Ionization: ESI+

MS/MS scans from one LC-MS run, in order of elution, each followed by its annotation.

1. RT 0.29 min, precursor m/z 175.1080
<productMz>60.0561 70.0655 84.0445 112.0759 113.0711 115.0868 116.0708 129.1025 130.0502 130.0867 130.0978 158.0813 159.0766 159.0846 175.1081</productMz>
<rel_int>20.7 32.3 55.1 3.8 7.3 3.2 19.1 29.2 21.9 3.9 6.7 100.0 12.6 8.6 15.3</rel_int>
<annotation>"" "C4H8N+" "C4H6NO+ (loss of C3H9NO2)" "" "C5H9N2O+ (loss of C2H6O2)" "" "C5H10NO2+ (loss of C2H5NO)" "C6H13N2O+ (loss of CH2O2)" "C5H8NO3+ (loss of C2H7N)" "" "" "C7H12NO3+ (loss of NH3)" "C6H11N2O3+ (loss of CH4)" "" "C7H15N2O3+ (precursor)"</annotation>
What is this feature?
Ion C7H15N2O3+, likely [M+H]+ of C7H14N2O3; structure open. Class: Carboxylic acids and derivatives.

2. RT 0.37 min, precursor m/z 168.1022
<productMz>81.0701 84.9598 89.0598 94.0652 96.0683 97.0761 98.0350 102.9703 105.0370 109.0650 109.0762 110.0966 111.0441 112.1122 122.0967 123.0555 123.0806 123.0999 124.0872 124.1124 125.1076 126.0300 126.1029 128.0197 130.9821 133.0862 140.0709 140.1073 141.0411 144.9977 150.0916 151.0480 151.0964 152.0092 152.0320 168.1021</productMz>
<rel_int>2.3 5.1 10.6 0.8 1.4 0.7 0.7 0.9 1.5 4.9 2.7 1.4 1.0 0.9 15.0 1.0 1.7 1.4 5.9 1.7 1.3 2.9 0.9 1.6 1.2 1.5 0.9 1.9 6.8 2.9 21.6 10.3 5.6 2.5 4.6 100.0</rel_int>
<annotation>"C6H9+ (loss of C3H5NO2)" "" "" "" "" "" "" "" "" "C7H9O+ (loss of C2H5NO)" "" "C7H12N+ (loss of C2H2O2)" "C6H7O2+ (loss of C3H7N)" "C7H14N+ (loss of C2O2)" "C8H12N+ (loss of CH2O2)" "" "C8H11O+ (loss of CH3NO)" "" "" "C8H14N+ (loss of CO2)" "" "" "" "" "" "" "C7H10NO2+ (loss of C2H4)" "C8H14NO+ (loss of CO)" "" "" "C9H12NO+ (loss of H2O)" "" "" "" "" "C9H14NO2+ (precursor)"</annotation>
Identity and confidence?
The ion is C9H14NO2+.

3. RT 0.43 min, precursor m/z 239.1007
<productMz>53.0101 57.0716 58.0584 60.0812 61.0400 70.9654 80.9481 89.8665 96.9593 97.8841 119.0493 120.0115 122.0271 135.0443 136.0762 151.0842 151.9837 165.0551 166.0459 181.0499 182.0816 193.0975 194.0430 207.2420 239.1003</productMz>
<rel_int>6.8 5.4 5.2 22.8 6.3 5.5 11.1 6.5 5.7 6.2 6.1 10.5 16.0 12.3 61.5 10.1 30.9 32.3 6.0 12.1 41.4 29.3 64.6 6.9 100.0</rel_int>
<annotation>"" "" "" "C3H10N+" "" "" "" "" "" "" "C8H7O+" "" "" "C8H7O2+" "C8H10NO+" "C6H12N2NaO+ (loss of C3H4O3)" "" "C9H9O3+ (loss of H7N2NaO)" "" "" "C9H12NO3+ (loss of H4NNaO)" "" "C7H9NNaO4+ (loss of C2H7N)" "" "C9H16N2NaO4+ (precursor)"</annotation>
Annotation?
Ion C9H16N2NaO4+, likely [M+Na]+ of C9H16N2O4; structure open. Another ion of the same compound would help confirm this.

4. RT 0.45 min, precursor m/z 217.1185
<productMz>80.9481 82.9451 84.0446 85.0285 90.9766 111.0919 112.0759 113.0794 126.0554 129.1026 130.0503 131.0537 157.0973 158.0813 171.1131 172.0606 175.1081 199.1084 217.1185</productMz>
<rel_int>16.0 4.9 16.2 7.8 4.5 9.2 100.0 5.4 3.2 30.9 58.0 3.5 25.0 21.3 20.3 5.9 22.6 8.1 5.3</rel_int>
<annotation>"" "" "C4H6NO+" "C4H5O2+" "" "C6H11N2+" "C6H10NO+" "" "" "C6H13N2O+ (loss of C3H4O3)" "C5H8NO3+ (loss of C4H9NO)" "" "C7H13N2O2+ (loss of C2H4O2)" "C7H12NO3+ (loss of C2H5NO)" "C8H15N2O2+ (loss of CH2O2)" "C7H10NO4+ (loss of C2H7N)" "C7H15N2O3+ (loss of C2H2O)" "C9H15N2O3+ (loss of H2O)" "C9H17N2O4+ (precursor)"</annotation>
Annotation?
Ion C9H17N2O4+, likely [M+H]+ of C9H16N2O4; structure open.
Possible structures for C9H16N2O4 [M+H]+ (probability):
N-acetyltheanine, CCNC(=O)CCC(NC(C)=O)C(=O)O 47%
other 53%

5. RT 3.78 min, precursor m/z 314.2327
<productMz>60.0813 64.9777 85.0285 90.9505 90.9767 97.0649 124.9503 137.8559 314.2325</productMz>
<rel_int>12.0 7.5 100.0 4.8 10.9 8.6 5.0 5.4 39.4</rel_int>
<annotation>"C3H10N+" "" "C4H5O2+" "" "" "C6H9O+" "" "" "C17H32NO4+ (precursor)"</annotation>
What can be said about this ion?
The ion is C17H32NO4+. Class: Fatty Acyls.

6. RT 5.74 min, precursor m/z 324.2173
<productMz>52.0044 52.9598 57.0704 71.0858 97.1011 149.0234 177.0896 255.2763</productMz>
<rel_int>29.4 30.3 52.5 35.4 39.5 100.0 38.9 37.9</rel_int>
<annotation>"" "" "C4H9+" "C5H11+" "C7H13+" "C8H5O3+" "" ""</annotation>
Which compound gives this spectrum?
The ion is C18H30NO4+. Class: Benzene and substituted derivatives.
Possible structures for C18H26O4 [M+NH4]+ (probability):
Diisopentyl phthalate, CC(C)CCOC(=O)c1ccccc1C(=O)OCCC(C)C 5%
Monoisodecyl phthalate, CC(C)CCCCCCCOC(=O)c1ccccc1C(=O)O 5%
Dipentyl phthalate, CCCCCOC(=O)c1ccccc1C(=O)OCCCCC 4%
CCC(C)COC(=O)c1ccccc1C(=O)OCC(C)CC 4%
2-{[(6-ethyloctyl)oxy]carbonyl}benzoic acid, CCC(CC)CCCCCOC(=O)c1ccccc1C(=O)O 4%
other 78%
